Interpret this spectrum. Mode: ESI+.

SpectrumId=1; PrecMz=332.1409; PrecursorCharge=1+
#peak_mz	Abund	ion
61.0622	5
79.0069	6
187.9456	6
245.1078	13
267.0041	7
288.1504	25	C16H19FN3O+ (loss of CO2)
332.1397	100	C17H19FN3O3+ (precursor)
$$$$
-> Likely formula C17H18FN3O3 ([M+H]+, ion C17H19FN3O3+). Elutes at 7.1 min.

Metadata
Mass spectrometer: Q Exactive
Study design: Antibiotic and other drug tablets bought from no-prescription online pharmacies were analysed by untargeted LC-MS/MS to check the claimed active ingredient and detect analogs, adulterants and contaminants. Each pill was extracted and measured in three replicate injections, with methanol blanks and QC mixes.
Method: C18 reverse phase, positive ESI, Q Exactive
Drug class: quinolone
Material: drug tablet or capsule
Treatment: Ciprofloxacin
Extract: methanol-water (1:1)
Title: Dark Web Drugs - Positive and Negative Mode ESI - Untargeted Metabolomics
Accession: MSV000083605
